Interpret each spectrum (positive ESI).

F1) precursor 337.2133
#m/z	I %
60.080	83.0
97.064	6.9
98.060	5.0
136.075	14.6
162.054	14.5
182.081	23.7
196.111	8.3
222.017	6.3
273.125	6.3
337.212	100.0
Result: Fragments: 182.081 C9H12NO3+, 162.054 C9H8NO2+, 136.075 C8H10NO+, 98.060 C5H8NO+, 97.064 C6H9O+, 60.080 C3H10N+. Ion formula C18H29N2O4+; adduct and structure open. Elutes at 2.4 min.

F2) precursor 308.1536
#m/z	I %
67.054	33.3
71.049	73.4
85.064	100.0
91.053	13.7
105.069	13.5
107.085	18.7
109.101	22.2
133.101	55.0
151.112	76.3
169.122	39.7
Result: Ion formula C13H26NO5S+; adduct and structure open. Elutes at 2.5 min.

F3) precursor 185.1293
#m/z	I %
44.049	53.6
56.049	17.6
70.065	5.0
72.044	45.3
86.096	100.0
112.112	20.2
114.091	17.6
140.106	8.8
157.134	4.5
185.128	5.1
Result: Ion formula C9H17N2O2+; adduct and structure open. Elutes at 2.5 min.

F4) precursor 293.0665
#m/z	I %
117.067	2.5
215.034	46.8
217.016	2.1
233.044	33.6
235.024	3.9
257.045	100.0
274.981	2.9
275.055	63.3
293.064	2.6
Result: Likely formula C14H12O7 ([M+H]+, ion C14H13O7+). Elutes at 2.5 min.
Possible structures for C14H12O7 [M+H]+ (probability): CC(=O)CC(O)c1coc2cc(O)cc(C(=O)O)c2c1=O (17%); not listed (83%)

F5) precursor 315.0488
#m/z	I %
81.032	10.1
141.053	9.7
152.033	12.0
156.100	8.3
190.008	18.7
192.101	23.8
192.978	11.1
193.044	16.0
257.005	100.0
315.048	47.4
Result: Likely formula C14H12O7 ([M+Na]+, ion C14H12NaO7+). Another ion of the same compound would help confirm this. Elutes at 2.5 min.

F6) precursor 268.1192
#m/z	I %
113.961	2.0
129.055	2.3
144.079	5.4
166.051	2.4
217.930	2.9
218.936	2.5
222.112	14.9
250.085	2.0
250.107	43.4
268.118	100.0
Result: Likely formula C13H17NO5 ([M+H]+, ion C13H18NO5+). Elutes at 2.6 min.

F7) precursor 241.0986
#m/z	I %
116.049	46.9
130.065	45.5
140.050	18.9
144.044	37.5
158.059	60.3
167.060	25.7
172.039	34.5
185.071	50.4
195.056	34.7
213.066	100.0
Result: Ion formula C14H13N2O2+; adduct and structure open. Elutes at 2.7 min.

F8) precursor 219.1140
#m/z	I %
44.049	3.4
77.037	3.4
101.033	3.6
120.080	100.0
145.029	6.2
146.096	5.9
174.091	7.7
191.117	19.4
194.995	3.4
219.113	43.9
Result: Fragments: 191.117 C11H15N2O+, 120.080 C8H10N+. Ion formula C12H15N2O2+; adduct and structure open. Elutes at 2.7 min.
Possible structures for C12H14N2O2 [M+H]+ (probability): Cyclo(L-Phe-Ala), CC1NC(=O)C(Cc2ccccc2)NC1=O (46%); not listed (54%)

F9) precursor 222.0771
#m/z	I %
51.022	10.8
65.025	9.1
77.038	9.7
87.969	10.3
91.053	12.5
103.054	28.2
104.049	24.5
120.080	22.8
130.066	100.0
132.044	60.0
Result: Likely formula C11H11NO4 ([M+H]+, ion C11H12NO4+). Elutes at 2.7 min.
Possible structures for C11H11NO4 [M+H]+ (probability): 1,2,3,4-tetrahydroquinoline-2,4-dicarboxylic acid, O=C(O)C1CC(C(=O)O)c2ccccc2N1 (6%); O=C(O)C(O)CC1C(=O)Nc2ccccc21 (in silico) (4%); not listed (90%)

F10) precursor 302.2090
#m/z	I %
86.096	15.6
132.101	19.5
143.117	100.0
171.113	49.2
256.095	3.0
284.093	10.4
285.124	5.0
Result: Likely formula C14H27N3O4 ([M+H]+, ion C14H28N3O4+). Elutes at 2.8 min.
Possible structures for C14H27N3O4 [M+H]+ (probability): Gly-Ile-Ile, CCC(C)C(NC(=O)C(NC(=O)CN)C(C)CC)C(=O)O (17%); Gly-Leu-Ile, CCC(C)C(NC(=O)C(CC(C)C)NC(=O)CN)C(=O)O (5%); Gly-Ile-Leu, CCC(C)C(NC(=O)CN)C(=O)NC(CC(C)C)C(=O)O (4%); not listed (74%)

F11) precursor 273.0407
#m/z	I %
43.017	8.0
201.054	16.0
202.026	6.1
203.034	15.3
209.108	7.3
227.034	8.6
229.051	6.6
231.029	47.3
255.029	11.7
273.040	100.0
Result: Peaks explained: 231.029 C12H7O5+, 229.051 C13H9O4+, 227.034 C13H7O4+, 203.034 C11H7O4+, 201.054 C12H9O3+, 43.017 C2H3O+. Ion formula C14H9O6+; adduct and structure open. Elutes at 2.9 min.

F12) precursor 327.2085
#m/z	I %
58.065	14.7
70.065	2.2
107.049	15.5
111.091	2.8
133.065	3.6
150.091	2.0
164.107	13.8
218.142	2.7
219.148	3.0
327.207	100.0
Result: Ion formula C20H27N2O2+; adduct and structure open. Elutes at 2.9 min.

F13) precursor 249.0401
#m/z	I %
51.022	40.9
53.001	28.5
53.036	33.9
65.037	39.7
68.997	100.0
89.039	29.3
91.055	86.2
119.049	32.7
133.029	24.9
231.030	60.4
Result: Best ion formula, uncertain: C12H9O6+. Elutes at 2.9 min.

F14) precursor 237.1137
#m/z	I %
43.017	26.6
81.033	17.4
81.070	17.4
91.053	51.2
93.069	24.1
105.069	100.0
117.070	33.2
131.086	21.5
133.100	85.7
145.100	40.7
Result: Likely formula C13H16O4 ([M+H]+, ion C13H17O4+). Elutes at 3.0 min.

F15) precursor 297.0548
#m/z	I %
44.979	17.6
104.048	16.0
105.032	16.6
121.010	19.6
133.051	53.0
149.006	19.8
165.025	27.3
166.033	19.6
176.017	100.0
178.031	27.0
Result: Main product ions: 178.031 C9H8NOS+, 176.017 C9H6NOS+, 166.033 C8H8NOS+, 149.006 C8H5OS+. Likely formula C12H12N2O5S ([M+H]+, ion C12H13N2O5S+). Elutes at 3.1 min.
Possible structures for C12H12N2O5S [M+H]+ (probability): NC(Cc1cc(O)c2c(c1)SCC(C(=O)O)=N2)C(=O)O (7%); O=C(O)CNC(=O)C(O)Cc1cc(O)c2ncsc2c1 (in silico) (4%); O=CCNC(=O)OCCc1ccc(O)c2[nH]c(=O)sc12 (4%); not listed (85%)

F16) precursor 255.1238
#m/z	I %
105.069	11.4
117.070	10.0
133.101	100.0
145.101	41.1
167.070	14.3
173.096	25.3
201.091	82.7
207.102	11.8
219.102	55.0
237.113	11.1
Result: Fragment formulas: 201.091 C13H13O2+, 133.101 C10H13+. Likely formula C13H18O5 ([M+H]+, ion C13H19O5+). Elutes at 3.2 min.

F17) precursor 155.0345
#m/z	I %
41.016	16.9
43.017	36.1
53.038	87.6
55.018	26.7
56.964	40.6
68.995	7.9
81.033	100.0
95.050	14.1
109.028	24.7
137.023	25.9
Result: Likely formula C7H6O4 ([M+H]+, ion C7H7O4+). Elutes at 3.4 min.
Possible structures for C7H6O4 [M+H]+ (probability): 2,5-dihydroxybenzoic acid, O=C(O)c1cc(O)ccc1O (14%); 2,3-Dihydroxybenzoic acid, O=C(O)c1cccc(O)c1O (12%); 2,4-Dihydroxybenzoic acid, O=C(O)c1ccc(O)cc1O (8%); 6-methyl-2-oxopyran-3-carboxylic acid, Cc1ccc(C(=O)O)c(=O)o1 (7%); 2,5,6-trihydroxycyclohepta-2,4,6-trien-1-one, O=c1cc(O)c(O)ccc1O (4%); not listed (55%)

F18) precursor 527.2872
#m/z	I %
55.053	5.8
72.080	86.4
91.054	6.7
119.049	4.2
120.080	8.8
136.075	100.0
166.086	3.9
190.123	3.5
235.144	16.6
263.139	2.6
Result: Ion formula C28H39N4O6+; adduct and structure open. Elutes at 3.6 min.

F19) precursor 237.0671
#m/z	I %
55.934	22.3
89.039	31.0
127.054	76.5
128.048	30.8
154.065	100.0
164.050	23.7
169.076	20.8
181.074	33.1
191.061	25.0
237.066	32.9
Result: Ion formula C14H9N2O2+; adduct and structure open. Elutes at 3.6 min.

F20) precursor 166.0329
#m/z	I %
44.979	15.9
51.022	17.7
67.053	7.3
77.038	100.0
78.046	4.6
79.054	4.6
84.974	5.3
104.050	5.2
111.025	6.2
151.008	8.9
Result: Assigned ions: 77.038 C6H5+, 51.022 C4H3+. Ion formula C8H8NOS+; adduct and structure open. Class: Benzothiazoles. Elutes at 3.8 min.

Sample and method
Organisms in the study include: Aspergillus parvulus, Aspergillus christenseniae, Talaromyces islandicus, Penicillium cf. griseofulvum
Instrument: 6545 Q-TOF LC/MS
Data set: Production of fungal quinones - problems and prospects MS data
